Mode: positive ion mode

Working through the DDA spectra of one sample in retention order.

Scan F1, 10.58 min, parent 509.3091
strong (>30%): 423.2518 [C27H35O4+] 441.2621 [C27H37O5+]
medium (5-30%): 81.0698 [C6H9+] 83.0490 [C5H7O+] 109.1009 [C8H13+] 113.0593 [C6H9O2+] 141.0540 [C7H9O3+] 149.0957 [C10H13O+] 153.0905 [C9H13O2+] 245.1531 [C16H21O2+] 299.1992 [C20H27O2+] 351.1947 357.2053 369.2053 387.2158 395.2565 [C26H35O3+] 405.2413 [C27H33O3+] 413.2673 [C26H37O4+] 459.2727 [C27H39O6+]
weak (<5%): 95.0852 [C7H11+] 121.1009 303.1566
Interpretation: Ion C28H45O8+, likely [M+H]+ of C28H44O8; structure open.

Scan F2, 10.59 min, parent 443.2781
strong (>30%): 121.1008 181.1218 [C11H17O2+]
medium (5-30%): 81.0698 [C6H9+] 93.0695 [C7H9+] 95.0853 [C7H11+] 105.0695 [C8H9+] 107.0852 [C8H11+] 109.0647 [C7H9O+] 109.1009 [C8H13+] 119.0855 [C9H11+] 123.1167 [C9H15+] 131.0853 [C10H11+] 133.1010 135.0802 [C9H11O+] 135.1162 [C10H15+] 137.0957 [C9H13O+] 145.1006 147.1162 [C11H15+] 159.1167 [C12H15+] 161.1320 [C12H17+] 163.1114 [C11H15O+] 341.2107 [C22H29O3+]
Interpretation: Ion formula C27H39O5+; adduct and structure open.

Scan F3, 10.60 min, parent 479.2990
strong (>30%): 81.0698 [C6H9+] 93.0695 [C7H9+] 95.0853 [C7H11+] 105.0697 [C8H9+] 107.0851 [C8H11+] 109.1009 [C8H13+] 119.0853 [C9H11+] 121.1008 133.1008 135.0801 [C9H11O+] 145.1006 159.1165 [C12H15+] 193.1581 [C13H21O+] 205.1219 [C13H17O2+]
medium (5-30%): 85.0646 [C5H9O+] 95.0489 [C6H7O+] 109.0647 [C7H9O+] 123.0802 [C8H11O+] 147.1163 [C11H15+] 151.0752 [C9H11O2+] 151.1115 [C10H15O+] 157.1012 [C12H13+]
Interpretation: Ion formula C27H43O7+; adduct and structure open.

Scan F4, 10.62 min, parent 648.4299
strong (>30%): 87.0438 [C4H7O2+] 103.0387 [C4H7O3+]
medium (5-30%): 81.0697 [C6H9+] 85.1010 [C6H13+] 89.0594 [C4H9O2+] 95.0853 [C7H11+] 119.0855 [C9H11+] 121.0645 [C8H9O+] 121.1008 131.0699 [C6H11O3+] 133.0859 133.1007 135.0801 [C9H11O+] 147.0801 [C10H11O+] 149.0963 [C10H13O+] 163.1113 [C11H15O+] 165.0910 [C10H13O2+] 175.0963 [C8H15O4+] 184.0731 [C9H12O4+•] 247.2054 [C17H27O+] 277.2151 [C18H29O2+] 291.2313 [C19H31O2+]
Interpretation: Ion C33H62NO11+, likely [M+NH4]+ of C33H58O11; structure open.
Chance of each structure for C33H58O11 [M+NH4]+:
- CCCCCCCCCc1ccc(OCCOCCOCCOCCOCCOCCOCCOCCOCC(=O)O)cc1 (in silico), p=0.15
- CCC(C)CCC(CC)c1ccc(OCCOCCOCCOCCOCCOCCOCCOCCOCC(=O)O)cc1, p=0.03
- other, p=0.82

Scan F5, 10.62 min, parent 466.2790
strong (>30%): 81.0699 [C6H9+] 83.0490 [C5H7O+] 83.0854 [C6H11+] 93.0696 [C7H9+] 95.0853 [C7H11+] 105.0696 [C8H9+] 107.0850 [C8H11+] 109.1010 [C8H13+] 111.0802 [C7H11O+] 119.0851 [C9H11+] 121.1010 123.0799 [C8H11O+] 123.1164 [C9H15+] 133.1009 135.0798 [C9H11O+] 135.1164 [C10H15+] 137.0957 [C9H13O+] 143.0699 [C7H11O3+] 145.1004 147.1164 [C11H15+] 237.1105 [C13H17O4+] 293.1737 [C17H25O4+]
Interpretation: Ion formula C25H40NO7+; adduct and structure open.

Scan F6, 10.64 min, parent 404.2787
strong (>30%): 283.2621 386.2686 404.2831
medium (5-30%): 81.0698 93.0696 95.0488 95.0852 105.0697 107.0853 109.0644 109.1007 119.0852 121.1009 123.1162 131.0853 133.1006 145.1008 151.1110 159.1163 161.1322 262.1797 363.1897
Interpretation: Unassigned.

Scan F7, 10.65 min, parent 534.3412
strong (>30%): 305.1735 [C18H25O4+] 359.1847 [C21H27O5+] 389.2312 [C23H33O5+] 433.2573 [C25H37O6+] 443.2423 443.3142 [C28H43O4+] 499.3036 [C30H43O6+] 517.3142 [C30H45O7+]
medium (5-30%): 95.0852 [C7H11+] 121.1008 139.1114 [C9H15O+] 145.1008 153.0905 [C9H13O2+] 181.1218 [C11H17O2+] 219.1738 [C15H23O+] 225.1476 [C13H21O3+] 359.2547 369.2411 [C24H33O3+] 415.2466 [C25H35O5+] 425.3037 [C28H41O3+] 453.2992 [C29H41O4+] 471.3090 [C29H43O5+]
Interpretation: Ion C30H48NO7+, likely [M+NH4]+ of C30H44O7; structure open.

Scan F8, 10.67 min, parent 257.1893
strong (>30%): 131.0851 [C10H11+] 133.1008 135.1164 [C10H15+] 145.1008 173.1320 [C13H17+] 257.1880 [C18H25O+ (precursor)]
medium (5-30%): 95.0852 [C7H11+] 105.0696 [C8H9+] 107.0853 [C8H11+] 119.0854 [C9H11+] 123.0801 [C8H11O+] 125.0958 [C8H13O+] 157.1008 [C12H13+] 159.1163 [C12H15+] 161.1321 [C12H17+] 171.1162 [C13H15+] 187.1112 [C13H15O+] 187.1473 [C14H19+] 199.1478 [C15H19+] 201.1269 [C14H17O+] 215.1789 [C16H23+] 239.1790 [C18H23+]
Interpretation: Ion formula C18H25O+; adduct and structure open.

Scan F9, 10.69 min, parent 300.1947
strong (>30%): 244.1688 [C16H22NO+] 300.1947 [C19H26NO2+ (precursor)]
medium (5-30%): 214.1220 [C14H16NO+] 228.1376 [C15H18NO+] 242.1534 [C16H20NO+] 243.1609 [C16H21NO+•] 256.1323 [C16H18NO2+] 285.1712 [C18H23NO2+•]
weak (<5%): 89.0595 238.1224
Interpretation: Ion C19H26NO2+, likely [M+H]+ of C19H25NO2; structure open.

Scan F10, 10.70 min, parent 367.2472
strong (>30%): 209.1166 [C12H17O3+] 237.1114 [C13H17O4+] 255.1217 [C13H19O5+] 311.1839 [C17H27O5+]
medium (5-30%): 153.0541 [C8H9O3+] 293.1734 [C17H25O4+]
weak (<5%): 111.0436 181.0491 191.1061
Interpretation: Best ion formula, uncertain: C21H35O5+.

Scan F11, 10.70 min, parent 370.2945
strong (>30%): 89.0595 121.0644 [C8H9O+] 165.0905 [C10H13O2+] 227.1272 [C12H19O4+]
medium (5-30%): 85.1010 [C6H13+] 93.0696 [C7H9+] 133.0855 139.0749 [C8H11O2+] 209.1167
weak (<5%): 91.0541 95.0488 95.0853 109.1009 147.0802 183.1011 317.2469 353.2673
Interpretation: Ion C21H40NO4+, likely [M+NH4]+ of C21H36O4; structure open. Likely class: Phenol ethers.
Chance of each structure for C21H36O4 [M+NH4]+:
- CCCCCCC(C)(C)c1ccc(OCCOCCOCCO)cc1, p=0.29
- other, p=0.71

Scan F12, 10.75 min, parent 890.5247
strong (>30%): 101.0594 [C5H9O2+]
medium (5-30%): 85.0647 [C5H9O+] 93.0697 [C7H9+] 95.0852 [C7H11+] 107.0853 [C8H11+] 119.0853 [C9H11+] 121.0645 [C8H9O+] 133.1010 139.0749 [C8H11O2+] 145.1009 149.0956 [C10H13O+] 161.0954 [C11H13O+] 165.0909 [C10H13O2+] 177.0905 [C11H13O2+] 179.1059 [C11H15O2+] 191.1058 [C12H15O2+] 195.1011 [C11H15O3+] 213.1112 [C11H17O4+] 275.1630 [C17H23O3+] 787.4401 [C47H63O10+] 805.4493 [C47H65O11+] 823.4582 [C47H67O12+]
Interpretation: Ion C48H76NO14+, likely [M+NH4]+ of C48H72O14; structure open.

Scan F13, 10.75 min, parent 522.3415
strong (>30%): 95.0852 [C7H11+] 107.0852 [C8H11+] 109.1008 [C8H13+] 121.1010 155.1063 [C9H15O2+] 237.1113 [C13H17O4+] 263.1632 [C16H23O3+] 331.2255 [C21H31O3+] 431.2392 435.3070 441.2990 [C28H41O4+] 487.3013
medium (5-30%): 81.0697 [C6H9+] 97.0648 [C6H9O+] 105.0695 [C8H9+] 125.0954 [C8H13O+] 133.1008 137.0955 [C9H13O+] 145.1006 163.1111 [C11H15O+] 219.1736 [C15H23O+] 403.2466 [C24H35O5+]
Interpretation: Ion C29H48NO7+, likely [M+NH4]+ of C29H44O7; structure open.

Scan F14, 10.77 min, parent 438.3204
strong (>30%): 89.0595 95.0853 [C7H11+] 107.0852 [C8H11+] 133.0856 283.2405 343.2628 [C23H35O2+] 378.2994 [C23H40NO3+] 402.3000 [C25H40NO3+] 420.3094 [C25H42NO4+] 438.3199 [C25H44NO5+ (precursor)]
medium (5-30%): 81.0698 [C6H9+] 109.1010 [C8H13+] 119.0852 [C9H11+] 121.1008 133.1005 135.1165 [C10H15+] 149.0958 [C10H13O+] 161.1321 [C12H17+] 227.2001 [C14H27O2+] 239.1479 318.2781 [C21H36NO+] 361.2733 [C23H37O3+]
Interpretation: Ion formula C25H44NO5+; adduct and structure open.

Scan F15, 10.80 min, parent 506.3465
strong (>30%): 167.1061 [C10H15O2+] 213.1114 [C11H17O4+] 331.1890 [C20H27O4+] 349.1997 [C20H29O5+] 387.2516 [C24H35O4+] 405.2621 [C24H37O5+] 471.3088 [C29H43O5+] 489.3192 [C29H45O6+]
medium (5-30%): 137.0956 [C9H13O+] 139.0384 [C7H7O3+] 149.0956 [C10H13O+] 153.0905 [C9H13O2+] 165.0905 [C10H13O2+] 179.1060 [C11H15O2+] 195.1008 [C11H15O3+] 211.0957 [C11H15O4+] 247.1682 [C16H23O2+] 279.1577 [C16H23O4+] 289.1784 [C18H25O3+] 293.1369 [C16H21O5+] 345.2413 [C22H33O3+] 415.2463
Interpretation: Ion formula C29H48NO6+; adduct and structure open.

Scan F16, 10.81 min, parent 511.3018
strong (>30%): 232.1427 511.3007 [C29H44NaO6+ (precursor)]
medium (5-30%): 189.0882 [C10H14NaO2+] 220.1429 233.1530 [C15H21O2+] 274.1529 [C15H23NaO3+•] 426.2364 [C24H35NaO5+•]
weak (<5%): 175.0726 [C9H12NaO2+] 217.0831 [C11H14NaO3+] 217.1190 [C12H18NaO2+] 218.0909 [C11H15NaO3+•] 231.1367 259.1293 [C14H20NaO3+] 306.1425 369.1657 454.2331 455.2377
Interpretation: Ion formula C29H44NaO6+; adduct and structure open. Another ion of the same compound would help confirm this.

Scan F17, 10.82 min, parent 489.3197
strong (>30%): 149.0957 [C10H13O+] 349.2000 [C20H29O5+] 405.2623 [C24H37O5+] 489.3192 [C29H45O6+ (precursor)]
medium (5-30%): 95.0853 [C7H11+] 107.0853 [C8H11+] 109.1010 [C8H13+] 137.0960 [C9H13O+] 153.0906 [C9H13O2+] 167.1061 [C10H15O2+] 191.1060 [C12H15O2+] 195.1010 [C11H15O3+] 209.1164 [C12H17O3+] 213.1113 [C11H17O4+] 247.1319 [C15H19O3+] 247.1692 [C16H23O2+] 289.1785 [C18H25O3+] 331.1897 [C20H27O4+] 387.2519 [C24H35O4+] 433.2578 [C25H37O6+] 443.3135 [C28H43O4+] 471.3080 [C29H43O5+]
Interpretation: Ion formula C29H45O6+; adduct and structure open.

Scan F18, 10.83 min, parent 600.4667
strong (>30%): 89.0595 [C4H9O2+] 133.0856
medium (5-30%): 81.0697 [C6H9+] 83.0854 [C6H11+] 85.1010 [C6H13+] 87.0439 [C4H7O2+] 95.0851 [C7H11+] 105.0696 [C8H9+] 107.0853 [C8H11+] 109.1010 [C8H13+] 117.0907 [C6H13O2+] 119.0854 [C9H11+] 121.1011 133.1009 135.0798 [C9H11O+] 159.1166 [C12H15+] 177.1119 [C8H17O4+] 583.4407 [C30H63O10+]
weak (<5%): 93.0697 123.0798 157.1010 257.2473
Interpretation: [M+NH4]+ of C30H62O10: Polidocanol, CCCCCCCCCCCCOCCOCCOCCOCCOCCOCCOCCOCCOCCO, or an isomer much like it.
Chance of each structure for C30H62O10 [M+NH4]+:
- Polidocanol, CCCCCCCCCCCCOCCOCCOCCOCCOCCOCCOCCOCCOCCO, p=0.27
- other, p=0.73

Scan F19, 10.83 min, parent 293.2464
strong (>30%): 81.0698 [C6H9+] 95.0853 [C7H11+] 109.1009 [C8H13+] 257.2254 [C19H29+] 275.2355 [C19H31O+]
medium (5-30%): 93.0696 [C7H9+] 107.0851 [C8H11+] 119.0854 [C9H11+] 121.1008 123.1166 [C9H15+] 133.1007 135.1163 [C10H15+] 147.1163 [C11H15+] 149.1322 [C11H17+] 161.1319 [C12H17+] 163.1115 [C11H15O+] 175.1475 [C13H19+] 191.1059 201.1628 237.1105 275.1623 293.2465 [C19H33O2+ (precursor)]
Interpretation: Ion C19H33O2+, likely [M+H]+ of C19H32O2; structure open.

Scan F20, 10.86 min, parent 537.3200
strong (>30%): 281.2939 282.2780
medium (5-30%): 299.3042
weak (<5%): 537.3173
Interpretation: Unassigned.

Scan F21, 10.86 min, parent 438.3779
strong (>30%): 85.1010 [C6H13+] 89.0595 133.0855 239.1481 [C10H23O6+] 421.3510 [C23H49O6+]
medium (5-30%): 95.0851 [C7H11+] 97.1011 [C7H13+] 107.0851 [C8H11+] 109.1010 [C8H13+] 135.0799 [C9H11O+] 149.0228 151.0961 [C6H15O4+] 177.1117 195.1223 [C8H19O5+] 227.1997 [C14H27O2+]
weak (<5%): 81.0697 83.0855 [C6H11+] 93.0696 [C7H9+] 99.1165 111.1166 [C8H15+] 119.0853 [C9H11+] 121.1009
Interpretation: Ion C23H52NO6+, likely [M+NH4]+ of C23H48O6; structure open. Likely class: Organooxygen compounds.
Chance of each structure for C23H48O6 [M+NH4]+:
- 2-[2-[2-[2-(2-tridecoxyethoxy)ethoxy]ethoxy]ethoxy]ethanol, CCCCCCCCCCCCCOCCOCCOCCOCCOCCO, p=0.30
- other, p=0.70

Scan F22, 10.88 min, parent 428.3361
strong (>30%): 81.0698 [C6H9+] 83.0853 [C6H11+] 85.1009 [C6H13+] 89.0596 93.0696 [C7H9+] 95.0854 [C7H11+] 97.1012 [C7H13+] 105.0697 [C8H9+] 107.0854 [C8H11+] 109.1009 [C8H13+] 119.0853 [C9H11+] 121.0644 [C8H9O+] 121.1008 123.1165 [C9H15+] 133.1008 135.1165 [C10H15+] 149.1320 [C11H17+] 165.0907 [C10H13O2+] 271.1527 [C14H23O5+] 319.2986 [C22H39O+] 336.3256 [C22H42NO+] 347.2565 [C22H35O3+]
Interpretation: Ion formula C24H46NO5+; adduct and structure open.

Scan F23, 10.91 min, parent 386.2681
strong (>30%): 138.1273 [C9H16N+] 208.1690 [C13H22NO+] 368.2575 [C24H34NO2+]
medium (5-30%): 105.0696 [C8H9+] 112.1117 [C7H14N+] 119.0852 [C9H11+] 126.1274 [C8H16N+] 133.1007 145.1007 147.1164 [C11H15+] 161.0957 [C11H13O+] 173.0956 [C12H13O+] 180.1377 [C11H18NO+] 196.1689 [C12H22NO+] 225.1270 [C16H17O+] 236.2003 [C15H26NO+] 350.2469 [C24H32NO+] 386.2673 [C24H36NO3+ (precursor)]
weak (<5%): 178.1584 180.1018 190.1218 190.1583
Interpretation: Ion formula C24H36NO3+; adduct and structure open.

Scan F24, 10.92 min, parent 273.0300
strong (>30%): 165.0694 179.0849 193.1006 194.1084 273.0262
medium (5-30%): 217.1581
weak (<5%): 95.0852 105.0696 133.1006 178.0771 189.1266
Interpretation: Unassigned.

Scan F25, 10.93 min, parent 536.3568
strong (>30%): 209.1166 [C12H17O3+] 237.1114 [C13H17O4+] 293.1735 [C17H25O4+] 501.3194 [C30H45O6+]
medium (5-30%): 121.1008 153.0906 [C9H13O2+] 181.0490 [C9H9O4+] 191.1062 [C12H15O2+] 191.1424 [C13H19O+]
weak (<5%): 97.0646 107.0852 149.1324 153.0544 [C8H9O3+] 163.1472 193.1220 209.1500 219.1009 [C13H15O3+] 221.1166 265.1784
Interpretation: Ion formula C30H50NO7+; adduct and structure open.
